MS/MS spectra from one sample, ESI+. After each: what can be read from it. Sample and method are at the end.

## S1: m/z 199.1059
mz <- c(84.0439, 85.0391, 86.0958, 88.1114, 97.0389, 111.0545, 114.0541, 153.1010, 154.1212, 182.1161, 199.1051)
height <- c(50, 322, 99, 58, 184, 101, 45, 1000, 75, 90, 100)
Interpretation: Likely formula C9H14N2O3 ([M+H]+, ion C9H15N2O3+). It comes off at 2.2 min.
Ranked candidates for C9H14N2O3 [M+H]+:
- 2-[(2-isocyanoacetyl)amino]-4-methylpentanoic acid, [C-]#[N+]CC(=O)NC(CC(C)C)C(=O)O 25%
- 4-methyl-2-(2-oxo-1H-imidazol-3-yl)pentanoic acid, CC(C)CC(C(=O)O)n1cc[nH]c1=O 7%
- something else 68%
Peaks:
- m/z 199.1051 C9H15N2O3+ precursor
- m/z 153.1010 C8H13N2O+ loss of CH2O2
- m/z 114.0541 C5H8NO2+ loss of C4H7NO
- m/z 111.0545 C5H7N2O+ loss of C4H8O2
- m/z 97.0389 C4H5N2O+ loss of C5H10O2
- m/z 86.0958 C5H12N+ loss of C4H3NO3
- m/z 85.0391 C3H5N2O+ loss of C6H10O2
- m/z 84.0439 C4H6NO+ loss of C5H9NO2

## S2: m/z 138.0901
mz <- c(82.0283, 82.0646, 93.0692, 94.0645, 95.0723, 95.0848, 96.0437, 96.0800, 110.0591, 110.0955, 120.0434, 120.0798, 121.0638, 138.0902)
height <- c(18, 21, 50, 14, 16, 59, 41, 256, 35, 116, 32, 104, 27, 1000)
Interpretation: Ion formula C8H12NO+; adduct and structure open. It comes off at 2.2 min.
Ranked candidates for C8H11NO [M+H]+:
- 1-prop-2-enyl-3,4-dihydropyridin-2-one, C=CCN1C=CCCC1=O 6%
- 5-methylidene-1-prop-2-enylpyrrolidin-2-one, C=CCN1C(=C)CCC1=O 5%
- something else 89%
Peaks:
- m/z 138.0902 C8H12NO+ precursor
- m/z 121.0638 C8H9O+ loss of NH3
- m/z 120.0798 C8H10N+ loss of H2O
- m/z 110.0955 C7H12N+ loss of CO
- m/z 110.0591 C6H8NO+ loss of C2H4
- m/z 96.0800 C6H10N+ loss of C2H2O
- m/z 96.0437 C5H6NO+ loss of C3H6
- m/z 95.0848 C7H11+ loss of HNCO
- m/z 94.0645 C6H8N+ loss of C2H4O
- m/z 93.0692 C7H9+ loss of CH3NO
- m/z 82.0646 C5H8N+ loss of C3H4O
- m/z 82.0283 C4H4NO+ loss of C4H8

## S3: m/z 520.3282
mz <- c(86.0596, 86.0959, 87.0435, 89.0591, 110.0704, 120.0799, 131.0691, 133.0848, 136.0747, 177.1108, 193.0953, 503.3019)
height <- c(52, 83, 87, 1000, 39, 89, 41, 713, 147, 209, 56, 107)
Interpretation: Ion formula C22H50NO12+; adduct and structure open. Class: Organooxygen compounds. It comes off at 2.2 min.
Peaks:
- m/z 503.3019 C22H47O12+ loss of NH3
- m/z 177.1108 C8H17O4+
- m/z 133.0848 C6H13O3+
- m/z 131.0691 C6H11O3+
- m/z 89.0591 C4H9O2+
- m/z 87.0435 C4H7O2+

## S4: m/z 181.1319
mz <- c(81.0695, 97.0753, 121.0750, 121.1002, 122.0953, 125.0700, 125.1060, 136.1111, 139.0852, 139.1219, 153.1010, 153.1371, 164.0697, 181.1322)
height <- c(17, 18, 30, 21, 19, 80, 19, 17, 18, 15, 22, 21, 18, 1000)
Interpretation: Ion formula C10H17N2O+; adduct and structure open. It comes off at 2.2 min.
Peaks:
- m/z 181.1322 C10H17N2O+ precursor
- m/z 153.1371 C9H17N2+ loss of CO
- m/z 153.1010 C8H13N2O+ loss of C2H4
- m/z 139.1219 C8H15N2+ loss of C2H2O
- m/z 139.0852 C7H11N2O+ loss of C3H6
- m/z 136.1111 C9H14N+ loss of CH3NO
- m/z 125.1060 C7H13N2+ loss of C3H4O
- m/z 125.0700 C6H9N2O+ loss of C4H8
- m/z 122.0953 C8H12N+ loss of C2H5NO
- m/z 121.1002 C9H13+ loss of CH4N2O
- m/z 121.0750 C7H9N2+ loss of C3H8O
- m/z 97.0753 C5H9N2+ loss of C5H8O
- m/z 81.0695 C6H9+ loss of C4H8N2O

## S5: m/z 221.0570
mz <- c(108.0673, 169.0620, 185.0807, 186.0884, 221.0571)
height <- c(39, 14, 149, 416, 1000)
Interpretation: Likely formula C10H9ClN4 ([M+H]+, ion C10H10ClN4+). It comes off at 2.3 min.
Ranked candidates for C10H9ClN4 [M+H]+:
- 4-N-(6-chloropyridazin-3-yl)benzene-1,4-diamine, Nc1ccc(Nc2ccc(Cl)nn2)cc1 23%
- 4-N-(5-chloropyrimidin-2-yl)benzene-1,4-diamine, Nc1ccc(Nc2ncc(Cl)cn2)cc1 4%
- Nc1ccc(Nc2nccc(Cl)n2)cc1 (in silico) 3%
- something else 70%
Peaks:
- m/z 221.0571 C10H10ClN4+ precursor
- m/z 186.0884 C10H10N4+•
- m/z 185.0807 C10H9N4+ loss of HCl

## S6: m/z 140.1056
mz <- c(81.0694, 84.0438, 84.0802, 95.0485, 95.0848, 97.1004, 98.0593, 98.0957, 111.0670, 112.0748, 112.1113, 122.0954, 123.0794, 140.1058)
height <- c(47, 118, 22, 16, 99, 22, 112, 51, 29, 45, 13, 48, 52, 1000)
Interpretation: Ion formula C8H14NO+; adduct and structure open. It comes off at 2.3 min.
Peaks:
- m/z 140.1058 C8H14NO+ precursor
- m/z 123.0794 C8H11O+ loss of NH3
- m/z 122.0954 C8H12N+ loss of H2O
- m/z 112.1113 C7H14N+ loss of CO
- m/z 112.0748 C6H10NO+ loss of C2H4
- m/z 98.0957 C6H12N+ loss of C2H2O
- m/z 98.0593 C5H8NO+ loss of C3H6
- m/z 97.1004 C7H13+ loss of HNCO
- m/z 95.0848 C7H11+ loss of CH3NO
- m/z 95.0485 C6H7O+ loss of C2H7N
- m/z 84.0802 C5H10N+ loss of C3H4O
- m/z 84.0438 C4H6NO+ loss of C4H8
- m/z 81.0694 C6H9+ loss of C2H5NO

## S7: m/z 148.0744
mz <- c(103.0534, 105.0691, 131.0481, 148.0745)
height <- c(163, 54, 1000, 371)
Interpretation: Ion formula C9H10NO+; adduct and structure open. It comes off at 2.3 min.
Peaks:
- m/z 148.0745 C9H10NO+ precursor
- m/z 131.0481 C9H7O+ loss of NH3
- m/z 105.0691 C8H9+ loss of HNCO
- m/z 103.0534 C8H7+ loss of CH3NO

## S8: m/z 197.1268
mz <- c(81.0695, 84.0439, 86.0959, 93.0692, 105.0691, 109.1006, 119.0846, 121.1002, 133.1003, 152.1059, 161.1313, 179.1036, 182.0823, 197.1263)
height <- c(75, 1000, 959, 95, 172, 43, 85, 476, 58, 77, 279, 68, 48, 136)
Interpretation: Ion formula C10H17N2O2+; adduct and structure open. It comes off at 2.3 min.
Peaks:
- m/z 197.1263 C10H17N2O2+ precursor
- m/z 152.1059 C9H14NO+ loss of CH3NO
- m/z 121.1002 C9H13+ loss of CH4N2O2
- m/z 119.0846 C9H11+ loss of CH6N2O2
- m/z 109.1006 C8H13+ loss of C2H4N2O2
- m/z 105.0691 C8H9+ loss of C2H8N2O2
- m/z 93.0692 C7H9+ loss of C3H8N2O2
- m/z 86.0959 C5H12N+ loss of C5H5NO2
- m/z 84.0439 C4H6NO+ loss of C6H11NO
- m/z 81.0695 C6H9+ loss of C4H8N2O2

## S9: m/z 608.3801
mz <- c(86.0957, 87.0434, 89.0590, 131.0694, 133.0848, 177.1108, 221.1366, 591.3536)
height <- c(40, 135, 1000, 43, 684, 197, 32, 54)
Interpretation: Tentative: HO-PEG13-OH (C26H54O14, [M+NH4]+), OCCOCCOCCOCCOCCOCCOCCOCCOCCOCCOCCOCCOCCO, or a close isomer. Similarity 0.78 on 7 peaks. It comes off at 2.3 min.
Peaks:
- m/z 591.3536 C26H55O14+ loss of NH3
- m/z 221.1366 C10H21O5+
- m/z 177.1108 C8H17O4+
- m/z 133.0848 C6H13O3+
- m/z 89.0590 C4H9O2+
- m/z 87.0434 C4H7O2+

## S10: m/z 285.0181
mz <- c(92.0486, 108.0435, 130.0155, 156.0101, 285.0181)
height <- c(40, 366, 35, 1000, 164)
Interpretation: [M+H]+, C10H9ClN4O2S, Nc1ccc(S(=O)(=O)Nc2ccc(Cl)nn2)cc1, Sulfachloropyridazine [level 2]. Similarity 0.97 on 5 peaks. It comes off at 2.4 min.
Peaks:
- m/z 285.0181 C10H10ClN4O2S+ precursor
- m/z 156.0101 C6H6NO2S+ from *S(=O)(=O)c1ccc(N)cc1
- m/z 130.0155 C4H5ClN3+ from *Nc1ccc(Cl)nn1
- m/z 108.0435 C6H6NO+ loss of C4H4ClN3OS
- m/z 92.0486 C6H6N+ from *c1ccc(N)cc1

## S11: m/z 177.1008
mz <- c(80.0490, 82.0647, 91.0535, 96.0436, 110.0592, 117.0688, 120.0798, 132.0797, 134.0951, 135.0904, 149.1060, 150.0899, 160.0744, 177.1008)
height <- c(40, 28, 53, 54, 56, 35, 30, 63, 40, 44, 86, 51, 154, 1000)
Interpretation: Likely formula C10H12N2O ([M+H]+, ion C10H13N2O+). It comes off at 2.4 min.
Ranked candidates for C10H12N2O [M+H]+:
- cotinine, CN1C(=O)CCC1c1cccnc1 14%
- C=CC=CC=C1CNC(=C)NC1=O 3%
- 3,4,5,6-tetrahydro-1H-pyrido[2,3-b]azocin-2-one, O=C1CCC2=C(N=CC=CCC2)N1 3%
- something else 80%
Peaks:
- m/z 177.1008 C10H13N2O+ precursor
- m/z 160.0744 C10H10NO+ loss of NH3
- m/z 150.0899 C9H12NO+ loss of HCN
- m/z 149.1060 C9H13N2+ loss of CO
- m/z 135.0904 C8H11N2+ loss of C2H2O
- m/z 134.0951 C9H12N+ loss of HNCO
- m/z 132.0797 C9H10N+ loss of CH3NO
- m/z 120.0798 C8H10N+ loss of C2H3NO
- m/z 117.0688 C9H9+ loss of CH4N2O
- m/z 110.0592 C6H8NO+ loss of C4H5N
- m/z 96.0436 C5H6NO+ loss of C5H7N
- m/z 91.0535 C7H7+ loss of C3H6N2O
- m/z 82.0647 C5H8N+ loss of C5H5NO
- m/z 80.0490 C5H6N+ loss of C5H7NO

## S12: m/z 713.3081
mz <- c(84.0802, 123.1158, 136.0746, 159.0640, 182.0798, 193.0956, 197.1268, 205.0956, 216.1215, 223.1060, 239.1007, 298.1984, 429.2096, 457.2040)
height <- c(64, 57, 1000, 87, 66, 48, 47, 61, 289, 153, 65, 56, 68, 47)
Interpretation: Likely formula C34H44N6O11 ([M+H]+, ion C34H45N6O11+). It comes off at 2.4 min.
Ranked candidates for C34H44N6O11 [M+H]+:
- CC(C)CC(NC(=O)C1CCC(=O)N1)C(=O)NC(CO)C(=O)NC(Cc1ccc(O)cc1)C(=O)NCC(=O)NC(Cc1ccc(O)cc1)C(=O)O (in silico) 14%
- CCC(C)C(NC(=O)C1CCC(=O)N1)C(=O)NC(CO)C(=O)NC(Cc1ccc(O)cc1)C(=O)NCC(=O)NC(Cc1ccc(O)cc1)C(=O)O (in silico) 4%
- something else 82%
Peaks:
- m/z 298.1984 C16H28NO4+
- m/z 239.1007 C11H15N2O4+
- m/z 223.1060 C11H15N2O3+
- m/z 216.1215 C10H18NO4+
- m/z 205.0956 C11H13N2O2+
- m/z 197.1268 C10H17N2O2+
- m/z 193.0956 C10H13N2O2+
- m/z 182.0798 C9H12NO3+
- m/z 159.0640 C7H11O4+
- m/z 136.0746 C8H10NO+
- m/z 123.1158 C9H15+
- m/z 84.0802 C5H10N+

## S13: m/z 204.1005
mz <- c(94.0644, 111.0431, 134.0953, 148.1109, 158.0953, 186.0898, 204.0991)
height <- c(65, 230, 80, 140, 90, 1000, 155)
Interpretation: Likely formula C12H13NO2 ([M+H]+, ion C12H14NO2+). It comes off at 2.5 min.
Peaks:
- m/z 204.0991 C12H14NO2+ precursor
- m/z 186.0898 C12H12NO+ loss of H2O
- m/z 158.0953 C11H12N+ loss of CH2O2
- m/z 148.1109 C10H14N+ loss of C2O2
- m/z 134.0953 C9H12N+ loss of C3H2O2
- m/z 111.0431 C6H7O2+ loss of C6H7N
- m/z 94.0644 C6H8N+ loss of C6H6O2

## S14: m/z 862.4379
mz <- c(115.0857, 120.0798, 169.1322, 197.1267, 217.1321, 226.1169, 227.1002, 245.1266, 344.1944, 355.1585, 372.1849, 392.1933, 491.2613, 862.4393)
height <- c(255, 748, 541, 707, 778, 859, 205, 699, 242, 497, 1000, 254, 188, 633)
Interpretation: Likely formula C43H59N9O10 ([M+H]+, ion C43H60N9O10+). It comes off at 2.5 min.
Ranked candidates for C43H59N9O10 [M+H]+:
- CC(C)C(N)C(=O)N1CCCC1C(=O)NC(Cc1ccccc1)C(=O)NC(Cc1ccccc1)C(=O)N1CCCC1C(=O)NC(CCC(N)=O)C(=O)NC(CCC(N)=O)C(=O)O (in silico) 21%
- something else 79%
Peaks:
- m/z 862.4393 C43H60N9O10+ precursor
- m/z 392.1933 C23H26N3O3+
- m/z 344.1944 C19H26N3O3+
- m/z 245.1266 C14H17N2O2+
- m/z 227.1002 C10H15N2O4+
- m/z 226.1169 C10H16N3O3+
- m/z 217.1321 C13H17N2O+
- m/z 197.1267 C10H17N2O2+
- m/z 169.1322 C9H17N2O+
- m/z 120.0798 C8H10N+
- m/z 115.0857 C5H11N2O+

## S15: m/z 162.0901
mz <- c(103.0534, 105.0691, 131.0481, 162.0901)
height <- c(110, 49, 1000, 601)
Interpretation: Ion formula C10H12NO+; adduct and structure open. It comes off at 2.6 min.
Peaks:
- m/z 162.0901 C10H12NO+ precursor
- m/z 131.0481 C9H7O+ loss of CH5N
- m/z 105.0691 C8H9+ loss of C2H3NO
- m/z 103.0534 C8H7+ loss of C2H5NO

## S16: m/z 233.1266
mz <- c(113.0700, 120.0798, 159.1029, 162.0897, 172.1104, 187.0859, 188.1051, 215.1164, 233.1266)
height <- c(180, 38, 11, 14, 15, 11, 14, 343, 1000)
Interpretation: Likely formula C13H16N2O2 ([M+H]+, ion C13H17N2O2+). It comes off at 2.6 min.
Peaks:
- m/z 233.1266 C13H17N2O2+ precursor
- m/z 215.1164 C13H15N2O+ loss of H2O
- m/z 188.1051 C12H14NO+ loss of CH3NO
- m/z 172.1104 C12H14N+ loss of CH3NO2
- m/z 162.0897 C10H12NO+ loss of C3H5NO
- m/z 120.0798 C8H10N+ loss of C5H7NO2
- m/z 113.0700 C5H9N2O+ loss of C8H8O

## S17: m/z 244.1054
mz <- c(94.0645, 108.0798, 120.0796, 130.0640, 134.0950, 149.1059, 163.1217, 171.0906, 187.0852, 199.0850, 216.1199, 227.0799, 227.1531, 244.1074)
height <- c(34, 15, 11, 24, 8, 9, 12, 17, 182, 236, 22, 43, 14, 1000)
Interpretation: Likely formula C13H13N3O2 ([M+H]+, ion C13H14N3O2+). It comes off at 2.6 min.
Peaks:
- m/z 244.1074 C13H14N3O2+ precursor
- m/z 227.0799 C13H11N2O2+ loss of NH3
- m/z 199.0850 C12H11N2O+ loss of CH3NO
- m/z 187.0852 C11H11N2O+ loss of C2H3NO
- m/z 171.0906 C11H11N2+ loss of C2H3NO2
- m/z 130.0640 C9H8N+ loss of C4H6N2O2
- m/z 120.0796 C8H10N+ loss of C5H4N2O2
- m/z 108.0798 C7H10N+ loss of C6H4N2O2
- m/z 94.0645 C6H8N+ loss of C7H6N2O2

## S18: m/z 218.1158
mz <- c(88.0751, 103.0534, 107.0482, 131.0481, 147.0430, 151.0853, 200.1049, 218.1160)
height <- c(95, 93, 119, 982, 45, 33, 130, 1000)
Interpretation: Likely formula C13H15NO2 ([M+H]+, ion C13H16NO2+). It comes off at 2.6 min.
Ranked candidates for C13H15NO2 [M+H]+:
- 1-morpholin-4-yl-3-phenylprop-2-en-1-one, O=C(C=Cc1ccccc1)N1CCOCC1 45%
- something else 55%
Peaks:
- m/z 218.1160 C13H16NO2+ precursor
- m/z 200.1049 C13H14NO+ loss of H2O
- m/z 147.0430 C9H7O2+ loss of C4H9N
- m/z 131.0481 C9H7O+ loss of C4H9NO
- m/z 107.0482 C7H7O+ loss of C6H9NO
- m/z 103.0534 C8H7+ loss of C5H9NO2
- m/z 88.0751 C4H10NO+ loss of C9H6O

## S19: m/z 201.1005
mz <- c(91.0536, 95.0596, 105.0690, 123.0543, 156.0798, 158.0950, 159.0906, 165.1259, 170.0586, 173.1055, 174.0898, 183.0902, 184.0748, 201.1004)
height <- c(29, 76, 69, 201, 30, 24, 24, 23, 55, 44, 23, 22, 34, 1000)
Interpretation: Ion formula C12H13N2O+; adduct and structure open. It comes off at 2.7 min.
Peaks:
- m/z 201.1004 C12H13N2O+ precursor
- m/z 184.0748 C12H10NO+ loss of NH3
- m/z 183.0902 C12H11N2+ loss of H2O
- m/z 174.0898 C11H12NO+ loss of HCN
- m/z 173.1055 C11H13N2+ loss of CO
- m/z 170.0586 C11H8NO+ loss of CH5N
- m/z 159.0906 C10H11N2+ loss of C2H2O
- m/z 158.0950 C11H12N+ loss of HNCO
- m/z 156.0798 C11H10N+ loss of CH3NO
- m/z 123.0543 C6H7N2O+ loss of C6H6
- m/z 105.0690 C8H9+ loss of C4H4N2O
- m/z 95.0596 C5H7N2+ loss of C7H6O
- m/z 91.0536 C7H7+ loss of C5H6N2O

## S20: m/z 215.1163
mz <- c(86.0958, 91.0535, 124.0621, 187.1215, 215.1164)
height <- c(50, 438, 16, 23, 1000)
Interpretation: Likely formula C13H14N2O ([M+H]+, ion C13H15N2O+). It comes off at 2.7 min.
Peaks:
- m/z 215.1164 C13H15N2O+ precursor
- m/z 187.1215 C12H15N2+ loss of CO
- m/z 91.0535 C7H7+ loss of C6H8N2O

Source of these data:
Sample origin: Homo sapiens
Mass spectrometer: Q Exactive
Preparation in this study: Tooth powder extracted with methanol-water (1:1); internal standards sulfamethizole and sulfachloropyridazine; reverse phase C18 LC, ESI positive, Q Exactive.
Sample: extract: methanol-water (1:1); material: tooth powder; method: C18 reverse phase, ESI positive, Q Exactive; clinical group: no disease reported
Data set: phase2 1000 teeth
